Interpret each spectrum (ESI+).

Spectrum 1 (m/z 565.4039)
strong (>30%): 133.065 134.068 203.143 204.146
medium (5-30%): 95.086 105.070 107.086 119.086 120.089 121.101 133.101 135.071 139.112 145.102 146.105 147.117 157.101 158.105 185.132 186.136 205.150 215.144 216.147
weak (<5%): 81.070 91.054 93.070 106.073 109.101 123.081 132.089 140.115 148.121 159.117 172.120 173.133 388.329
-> [M+H]+ of C40H52O2: Canthaxanthin (Euglenanone), CC(C=CC=C(C)C=CC1=C(C)C(=O)CCC1(C)C)=CC=CC=C(C)C=CC=C(C)C=CC1=C(C)C(=O)CCC1(C)C, or an isomer much like it. Class: Prenol lipids. Observed at 10.0 min.
Structure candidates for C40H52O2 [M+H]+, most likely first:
Canthaxanthin (Euglenanone), CC(C=CC=C(C)C=CC1=C(C)C(=O)CCC1(C)C)=CC=CC=C(C)C=CC=C(C)C=CC1=C(C)C(=O)CCC1(C)C, p=22%
CC(C=CC=C(C)C=CC1=CC(=O)C(C)CC1(C)C)=CC=CC=C(C)C=CC=C(C)C=CC1=C(C)C(=O)CCC1(C)C, p=4%
other, p=74%
Peak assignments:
81.070 C6H9+
93.070 C7H9+
95.086 C7H11+
105.070 C8H9+
107.086 C8H11+
109.101 C8H13+
119.086 C9H11+
121.101 C9H13+
133.065 C9H9O+
133.101 C10H13+
139.112 C9H15O+
145.102 C11H13+
147.117 C11H15+
157.101 C12H13+
185.132 C14H17+
203.143 C14H19O+
215.144 C15H19O+

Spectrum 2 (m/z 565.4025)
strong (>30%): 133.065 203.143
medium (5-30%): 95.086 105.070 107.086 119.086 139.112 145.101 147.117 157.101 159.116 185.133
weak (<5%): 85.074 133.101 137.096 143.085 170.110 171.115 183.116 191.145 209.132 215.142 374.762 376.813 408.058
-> Formula C40H52O2, ion [M+H]+. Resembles Canthaxanthin (Euglenanone) (CC(C=CC=C(C)C=CC1=C(C)C(=O)CCC1(C)C)=CC=CC=C(C)C=CC=C(C)C=CC1=C(C)C(=O)CCC1(C)C) but not peak for peak; possibly an isomer. Compound class: Lipids and lipid-like molecules > Prenol lipids. Observed at 10.1 min.
Peak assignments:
95.086 C7H11+
119.086 C9H11+
133.065 C9H9O+
139.112 C9H15O+
145.101 C11H13+
157.101 C12H13+
159.116 C12H15+
185.133 C14H17+
203.143 C14H19O+
209.132 C16H17+
215.142 C15H19O+

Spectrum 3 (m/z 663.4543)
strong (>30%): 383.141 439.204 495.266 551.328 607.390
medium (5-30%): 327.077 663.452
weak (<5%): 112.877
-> [M+H]+, C42H63O4P, CC(C)(C)c1ccc(OP(=O)(Oc2ccc(C(C)(C)C)cc2C(C)(C)C)Oc2ccc(C(C)(C)C)cc2C(C)(C)C)c(C(C)(C)C)c1, Tris(2,4-di-tert-butylphenyl)phosphate [level 2]. Observed at 11.8 min.
Peak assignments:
383.141 C22H24O4P+
439.204 C26H32O4P+
495.266 C30H40O4P+
551.328 C34H48O4P+
607.390 C38H56O4P+ (loss of C4H8)
663.452 C42H64O4P+ precursor

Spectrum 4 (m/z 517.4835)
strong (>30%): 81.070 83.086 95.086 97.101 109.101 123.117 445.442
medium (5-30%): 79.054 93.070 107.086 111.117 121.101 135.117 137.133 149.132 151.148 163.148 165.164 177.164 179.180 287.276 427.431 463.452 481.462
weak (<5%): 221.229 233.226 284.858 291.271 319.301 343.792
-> Ion C31H65O5+, likely [M+H]+ of C31H64O5; structure open. Class: Fatty Acyls. Observed at 5.9 min.
Peak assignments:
79.054 C6H7+
81.070 C6H9+
83.086 C6H11+
93.070 C7H9+
95.086 C7H11+
97.101 C7H13+
107.086 C8H11+
109.101 C8H13+
111.117 C8H15+
121.101 C9H13+
123.117 C9H15+
135.117 C10H15+
137.133 C10H17+
149.132 C11H17+
151.148 C11H19+
163.148 C12H19+
165.164 C12H21+
177.164 C13H21+
179.180 C13H23+
427.431 C31H55+ (loss of H10O5)
445.442 C31H57O+ (loss of H8O4)
463.452 C31H59O2+ (loss of 3 H2O)
481.462 C31H61O3+ (loss of 2 H2O)

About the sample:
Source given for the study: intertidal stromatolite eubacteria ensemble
Instrument: Q Exactive
Preparation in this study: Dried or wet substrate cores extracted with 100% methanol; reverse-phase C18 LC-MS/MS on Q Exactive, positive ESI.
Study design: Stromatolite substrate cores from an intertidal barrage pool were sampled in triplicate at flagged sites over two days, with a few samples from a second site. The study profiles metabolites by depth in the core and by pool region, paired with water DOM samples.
This injection: time: day 2; core depth: 4-5cm; setting: Middle of pool; method: C18 reverse phase, positive ESI, Q Exactive; material: stromatolite substrate core; extract: methanol (100%)
Project: South African (Nov 2018) and San Diego (Jan 2019) stromatolites tissue/substrate only ESI+
MassIVE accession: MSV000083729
